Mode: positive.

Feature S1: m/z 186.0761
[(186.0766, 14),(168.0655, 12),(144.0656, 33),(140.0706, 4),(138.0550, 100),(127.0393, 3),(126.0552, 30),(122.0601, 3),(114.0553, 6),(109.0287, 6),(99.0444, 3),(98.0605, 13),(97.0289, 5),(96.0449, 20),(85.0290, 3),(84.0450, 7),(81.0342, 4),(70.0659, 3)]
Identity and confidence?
Composition C8H12NO4+; not identified further. Confidence 1.00. Elutes at 6.0 min.
Assigned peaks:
  m/z 186.0766 C8H12NO4+ precursor
  m/z 168.0655 C8H10NO3+
  m/z 144.0656 C6H10NO3+
  m/z 140.0706 C7H10NO2+
  m/z 138.0550 C7H8NO2+
  m/z 126.0552 C6H8NO2+
  m/z 114.0553 C5H8NO2+
  m/z 109.0287 C6H5O2+
  m/z 98.0605 C5H8NO+
  m/z 97.0289 C5H5O2+
  m/z 96.0449 C5H6NO+
  m/z 84.0450 C4H6NO+
  m/z 81.0342 C5H5O+
Candidates, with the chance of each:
  N-acetylglucosamine, CC(=O)NC1C(O)OC(CO)C(O)C1O as [M+H-2H2O]+ 0.30
  N-Acetyl-D-Mannosamine, CC(=O)NC(C=O)C(O)C(O)C(O)CO as [M+H-2H2O]+ 0.13
  CC(=O)NC1C2OCC(O2)C(O)C1O as [M+H-H2O]+ 0.09
  2-Acetamidoglucal, CC(=O)NC1=COC(CO)C(O)C1O as [M+H-H2O]+ 0.08
  CC(=O)NC1=CC(O)C(CO)OC1O as [M+H-H2O]+ 0.06
  something else 0.34

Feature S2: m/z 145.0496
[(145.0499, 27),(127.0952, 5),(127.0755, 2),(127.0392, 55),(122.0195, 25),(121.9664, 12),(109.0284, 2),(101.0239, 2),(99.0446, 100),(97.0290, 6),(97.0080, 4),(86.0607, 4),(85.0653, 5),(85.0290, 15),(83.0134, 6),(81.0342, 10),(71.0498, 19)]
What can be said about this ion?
Composition C6H9O4+; not identified further. Confidence 1.00. Elutes at 6.0 min.
Assigned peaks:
  m/z 145.0499 C6H9O4+ precursor
  m/z 127.0392 C6H7O3+
  m/z 99.0446 C5H7O2+
  m/z 97.0290 C5H5O2+
  m/z 85.0290 C4H5O2+
  m/z 83.0134 C4H3O2+
  m/z 81.0342 C5H5O+
  m/z 71.0498 C4H7O+

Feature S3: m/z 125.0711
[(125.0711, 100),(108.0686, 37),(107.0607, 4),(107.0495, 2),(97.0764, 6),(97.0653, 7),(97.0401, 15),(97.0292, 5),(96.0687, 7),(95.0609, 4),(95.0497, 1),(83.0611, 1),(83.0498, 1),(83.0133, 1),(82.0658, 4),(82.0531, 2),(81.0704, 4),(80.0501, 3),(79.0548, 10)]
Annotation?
Composition C6H9N2O+; not identified further. Confidence 0.99. Elutes at 5.9 min.
Assigned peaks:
  m/z 125.0711 C6H9N2O+ precursor
  m/z 108.0686 C6H8N2+•
  m/z 107.0607 C6H7N2+
  m/z 97.0764 C5H9N2+
  m/z 97.0401 C4H5N2O+
  m/z 95.0609 C5H7N2+
  m/z 82.0658 C5H8N+
  m/z 80.0501 C5H6N+

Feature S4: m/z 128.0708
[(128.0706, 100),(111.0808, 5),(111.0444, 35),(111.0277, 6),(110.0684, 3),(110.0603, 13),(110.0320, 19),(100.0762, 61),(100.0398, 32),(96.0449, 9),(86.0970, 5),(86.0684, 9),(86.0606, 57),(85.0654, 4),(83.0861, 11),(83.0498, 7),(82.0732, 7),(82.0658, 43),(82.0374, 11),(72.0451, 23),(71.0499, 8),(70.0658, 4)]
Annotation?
Composition C6H10NO2+; not identified further. Confidence 1.00. Elutes at 5.8 min.
Assigned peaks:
  m/z 128.0706 C6H10NO2+ precursor
  m/z 111.0444 C6H7O2+
  m/z 110.0603 C6H8NO+
  m/z 100.0762 C5H10NO+
  m/z 100.0398 C4H6NO2+
  m/z 96.0449 C5H6NO+
  m/z 86.0606 C4H8NO+
  m/z 85.0654 C5H9O+
  m/z 83.0498 C5H7O+
  m/z 82.0658 C5H8N+
  m/z 72.0451 C3H6NO+
  m/z 71.0499 C4H7O+
  m/z 70.0658 C4H8N+

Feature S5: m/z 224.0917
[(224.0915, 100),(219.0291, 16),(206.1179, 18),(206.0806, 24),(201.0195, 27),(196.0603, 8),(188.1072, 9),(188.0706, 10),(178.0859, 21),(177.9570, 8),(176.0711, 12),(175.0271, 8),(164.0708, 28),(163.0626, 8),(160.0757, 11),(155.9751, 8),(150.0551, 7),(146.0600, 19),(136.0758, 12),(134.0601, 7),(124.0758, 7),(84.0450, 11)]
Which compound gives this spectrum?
Composition C11H14NO4+; not identified further. Confidence 0.99. Elutes at 6.1 min.
Assigned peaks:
  m/z 224.0915 C11H14NO4+ precursor
  m/z 206.0806 C11H12NO3+
  m/z 196.0603 C9H10NO4+
  m/z 188.0706 C11H10NO2+
  m/z 178.0859 C10H12NO2+
  m/z 176.0711 C10H10NO2+
  m/z 164.0708 C9H10NO2+
  m/z 163.0626 C9H9NO2+•
  m/z 160.0757 C10H10NO+
  m/z 150.0551 C8H8NO2+
  m/z 146.0600 C9H8NO+
  m/z 136.0758 C8H10NO+
  m/z 134.0601 C8H8NO+
  m/z 124.0758 C7H10NO+
  m/z 84.0450 C4H6NO+

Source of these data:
Species: Streptomyces sp. 11-1-2
Instrument: Q Exactive
Preparation in this study: Agar plate cultures extracted with ethyl acetate, dried, redissolved in methanol; Vanquish UHPLC, C18 column, water/acetonitrile with formic acid gradient, Q Exactive Orbitrap, mixed polarity mode.
Sample metadata: genotype: wild type; time: 14 days; strain: 11-1-2; material: agar culture ethyl acetate extract; medium: modified maltose-yeast extract-malt extract agar
Data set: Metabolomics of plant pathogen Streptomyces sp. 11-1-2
